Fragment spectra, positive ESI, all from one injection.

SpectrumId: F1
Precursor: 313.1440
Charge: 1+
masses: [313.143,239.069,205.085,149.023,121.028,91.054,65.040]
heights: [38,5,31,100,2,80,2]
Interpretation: Composition C19H21O4+; not identified further. Class: Benzene and substituted derivatives. It comes off at 61 s.
Assigned peaks: 313.143 = precursor; 239.069 = C15H11O3+ loss of C4H10O; 205.085 = C12H13O3+; 149.023 = C8H5O3+; 91.054 = C7H7+

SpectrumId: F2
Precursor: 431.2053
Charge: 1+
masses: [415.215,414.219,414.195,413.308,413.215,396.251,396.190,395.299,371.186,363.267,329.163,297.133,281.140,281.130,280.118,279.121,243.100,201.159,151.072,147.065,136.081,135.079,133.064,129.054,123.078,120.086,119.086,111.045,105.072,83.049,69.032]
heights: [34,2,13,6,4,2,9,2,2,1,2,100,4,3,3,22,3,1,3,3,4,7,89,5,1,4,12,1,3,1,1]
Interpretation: Likely formula C24H30O7 ([M+H]+, ion C24H31O7+). It comes off at 36 s.
Assigned peaks: 297.133 = C15H21O6+; 279.121 = C15H19O5+; 135.079 = C9H11O+; 133.064 = C9H9O+; 129.054 = C6H9O3+; 119.086 = C9H11+

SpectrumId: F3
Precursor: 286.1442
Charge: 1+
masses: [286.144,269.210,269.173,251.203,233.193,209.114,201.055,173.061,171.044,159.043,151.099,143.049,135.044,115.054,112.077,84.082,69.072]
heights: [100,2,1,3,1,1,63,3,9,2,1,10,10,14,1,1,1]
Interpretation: [M+H]+ of Piperine (C17H19NO3); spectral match. O=C(C=CC=Cc1ccc2c(c1)OCO2)N1CCCCC1. Class: Alkaloids and derivatives. It comes off at 36 s.
Assigned peaks: 286.144 = precursor; 201.055 = C12H9O3+ from *C(=O)C=CC=Cc1ccc2c(c1)OCO2; 171.044 = C11H7O2+; 159.043 = C10H7O2+; 143.049 = C10H7O+; 135.044 = C8H7O2+; 115.054 = C9H7+

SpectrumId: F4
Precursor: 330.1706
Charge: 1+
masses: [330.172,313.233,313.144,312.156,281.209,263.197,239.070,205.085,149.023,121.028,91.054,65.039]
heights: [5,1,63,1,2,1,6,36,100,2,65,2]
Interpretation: Composition C19H24NO4+; not identified further. It comes off at 61 s.
Assigned peaks: 330.172 = precursor; 313.144 = C19H21O4+ loss of NH3; 205.085 = C12H13O3+; 149.023 = C8H5O3+; 91.054 = C7H7+

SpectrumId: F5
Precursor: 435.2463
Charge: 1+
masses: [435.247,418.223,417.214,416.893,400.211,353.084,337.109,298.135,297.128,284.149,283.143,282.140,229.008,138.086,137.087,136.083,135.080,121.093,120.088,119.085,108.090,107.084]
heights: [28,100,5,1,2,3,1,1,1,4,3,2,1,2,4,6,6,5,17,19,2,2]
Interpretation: Precursor ion composition C24H36FN2O2S+; no structure assigned. It comes off at 36 s.
Assigned peaks: 435.247 = precursor; 418.223 = C24H33FNO2S+ loss of NH3; 284.149 = C15H23FNOS+; 135.080 = C9H11O+; 119.085 = C9H11+

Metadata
Run type: pooled QC
Method: positive mode QTOF
Project: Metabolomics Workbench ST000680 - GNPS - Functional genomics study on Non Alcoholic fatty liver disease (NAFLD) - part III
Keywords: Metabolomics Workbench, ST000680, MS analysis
